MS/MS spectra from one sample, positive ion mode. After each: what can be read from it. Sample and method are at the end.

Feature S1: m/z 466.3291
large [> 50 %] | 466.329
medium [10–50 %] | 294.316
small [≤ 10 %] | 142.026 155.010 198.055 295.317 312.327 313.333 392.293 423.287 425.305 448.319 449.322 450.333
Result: Likely formula C23H48NO6P ([M+H]+, ion C23H49NO6P+). Class: Glycerophospholipids. Confidence 0.94. RT 8.6 min.
Annotated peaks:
m/z 466.329 C23H49NO6P+ (precursor)
m/z 448.319 C23H47NO5P+ (loss of H2O)
m/z 423.287 C21H44O6P+ (loss of C2H5N)
m/z 392.293 C20H43NO4P+ (loss of C3H6O2)
m/z 312.327 C20H42NO+
m/z 294.316 C20H40N+
m/z 155.010 C3H8O5P+
m/z 142.026 C2H9NO4P+

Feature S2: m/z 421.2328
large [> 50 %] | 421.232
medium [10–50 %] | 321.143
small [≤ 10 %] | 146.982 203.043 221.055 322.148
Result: Likely formula C18H39O7P ([M+Na]+, ion C18H39NaO7P+). Class: Organic phosphoric acids and derivatives. Confidence 1.00. RT 7.9 min.
Annotated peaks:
m/z 421.232 C18H39NaO7P+ (precursor)
m/z 321.143 C12H27NaO6P+
m/z 221.055 C6H15NaO5P+
m/z 146.982 C2H5NaO4P+

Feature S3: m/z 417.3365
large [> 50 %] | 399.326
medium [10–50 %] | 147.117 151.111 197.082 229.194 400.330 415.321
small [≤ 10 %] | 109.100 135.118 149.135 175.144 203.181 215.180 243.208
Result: The ion is C27H45O3+. Class: Steroids and steroid derivatives. Confidence 1.00. RT 8.0 min.
Structure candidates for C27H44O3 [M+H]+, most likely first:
Calcitriol, C=C1C(=CC=C2CCCC3(C)C2CCC3C(C)CCCC(C)(C)O)CC(O)CC1O 33%
Secalciferol, C=C1CCC(O)CC1=CC=C1CCCC2(C)C1CCC2C(C)CCC(O)C(C)(C)O 21%
3-hydroxy-5-cholestenoic acid, CC(CCCC(C)C1CCC2C3CC=C4CC(O)CCC4(C)C3CCC12C)C(=O)O 6%
something else 40%
Annotated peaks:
m/z 399.326 C27H43O2+ (loss of H2O)
m/z 229.194 C17H25+
m/z 215.180 C16H23+
m/z 151.111 C10H15O+
m/z 147.117 C11H15+

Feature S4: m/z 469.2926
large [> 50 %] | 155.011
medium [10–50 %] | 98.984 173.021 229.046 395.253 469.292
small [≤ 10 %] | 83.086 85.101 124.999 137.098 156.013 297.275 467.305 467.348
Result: [M+H]+ of LPG O-16:1, C22H45O8P. Confidence 0.92. RT 8.3 min.
Annotated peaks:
m/z 469.292 C22H46O8P+ (precursor)
m/z 173.021 C3H10O6P+
m/z 155.011 C3H8O5P+
m/z 98.984 H4O4P+

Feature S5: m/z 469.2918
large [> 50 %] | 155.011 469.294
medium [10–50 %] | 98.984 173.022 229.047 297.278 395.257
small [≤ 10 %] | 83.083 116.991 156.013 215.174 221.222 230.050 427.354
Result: [M+H]+ of LPG O-16:1, C22H45O8P. Confidence 0.91. RT 8.3 min.
Annotated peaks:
m/z 469.294 C22H46O8P+ (precursor)
m/z 297.278 C19H37O2+
m/z 229.047 C6H14O7P+
m/z 173.022 C3H10O6P+
m/z 155.011 C3H8O5P+
m/z 98.984 H4O4P+

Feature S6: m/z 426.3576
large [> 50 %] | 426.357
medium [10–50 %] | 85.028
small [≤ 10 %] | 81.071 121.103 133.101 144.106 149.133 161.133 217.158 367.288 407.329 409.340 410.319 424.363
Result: The ion is C25H48NO4+. Class: Fatty Acyls. Confidence 0.97. RT 8.2 min.
Annotated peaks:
m/z 426.357 C25H48NO4+ (precursor)
m/z 217.158 C15H21O+
m/z 149.133 C11H17+
m/z 133.101 C10H13+
m/z 85.028 C4H5O2+

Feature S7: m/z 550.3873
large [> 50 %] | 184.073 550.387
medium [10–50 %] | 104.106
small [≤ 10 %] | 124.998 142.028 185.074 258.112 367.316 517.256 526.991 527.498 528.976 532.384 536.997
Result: Level 3: LPC 20:1 | C28H56NO7P | [M+H]+. RT 8.6 min.
Annotated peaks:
m/z 550.387 C28H57NO7P+ (precursor)
m/z 184.073 C5H15NO4P+
m/z 104.106 C5H14NO+

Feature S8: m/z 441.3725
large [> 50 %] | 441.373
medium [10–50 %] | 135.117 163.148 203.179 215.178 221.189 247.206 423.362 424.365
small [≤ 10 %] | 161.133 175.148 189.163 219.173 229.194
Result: The ion is C30H49O2+. Class: Prenol lipids. Confidence 1.00. RT 8.5 min.
Annotated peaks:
m/z 441.373 C30H49O2+ (precursor)
m/z 423.362 C30H47O+ (loss of H2O)
m/z 247.206 C17H27O+
m/z 221.189 C15H25O+
m/z 219.173 C15H23O+
m/z 203.179 C15H23+
m/z 189.163 C14H21+
m/z 175.148 C13H19+
m/z 163.148 C12H19+
m/z 161.133 C12H17+
m/z 135.117 C10H15+

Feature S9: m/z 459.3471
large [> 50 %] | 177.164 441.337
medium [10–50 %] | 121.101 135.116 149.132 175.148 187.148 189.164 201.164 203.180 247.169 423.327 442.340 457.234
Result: Likely formula C29H46O4 ([M+H]+, ion C29H47O4+). Confidence 0.92. RT 7.9 min.
Annotated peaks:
m/z 441.337 C29H45O3+ (loss of H2O)
m/z 247.169 C16H23O2+
m/z 203.180 C15H23+
m/z 201.164 C15H21+
m/z 189.164 C14H21+
m/z 187.148 C14H19+
m/z 177.164 C13H21+
m/z 175.148 C13H19+
m/z 149.132 C11H17+
m/z 135.116 C10H15+
m/z 121.101 C9H13+

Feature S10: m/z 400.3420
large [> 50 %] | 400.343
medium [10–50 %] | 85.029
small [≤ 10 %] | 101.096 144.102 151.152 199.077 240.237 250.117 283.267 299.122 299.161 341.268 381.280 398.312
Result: acylcarnitine; CAR 16:0; C23H45NO4; [M+H]+. RT 8.0 min.
Annotated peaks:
m/z 400.343 C23H46NO4+ (precursor)
m/z 341.268 C20H37O4+ (loss of C3H9N)
m/z 144.102 C7H14NO2+
m/z 101.096 C6H13O+
m/z 85.029 C4H5O2+

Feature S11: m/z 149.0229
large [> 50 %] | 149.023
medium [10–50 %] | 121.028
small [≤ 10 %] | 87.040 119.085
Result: The ion is C8H5O3+. May be an in-source fragment. Confidence 0.92. RT 8.1 min.
Annotated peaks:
m/z 149.023 C8H5O3+ (precursor)
m/z 121.028 C7H5O2+ (loss of CO)

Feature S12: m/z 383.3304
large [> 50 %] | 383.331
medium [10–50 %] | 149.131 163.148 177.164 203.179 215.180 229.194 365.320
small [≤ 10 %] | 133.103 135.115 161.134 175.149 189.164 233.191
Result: The ion is C27H43O+. Confidence 1.00. RT 8.5 min.
Annotated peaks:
m/z 383.331 C27H43O+ (precursor)
m/z 365.320 C27H41+ (loss of H2O)
m/z 233.191 C16H25O+
m/z 229.194 C17H25+
m/z 215.180 C16H23+
m/z 203.179 C15H23+
m/z 189.164 C14H21+
m/z 177.164 C13H21+
m/z 163.148 C12H19+

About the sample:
Species: Mus musculus
Instrument: maXis
Study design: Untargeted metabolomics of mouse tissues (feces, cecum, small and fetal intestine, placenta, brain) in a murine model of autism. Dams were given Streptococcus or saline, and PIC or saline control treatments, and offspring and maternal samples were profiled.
Project: CalTech murine model autism study
Accession: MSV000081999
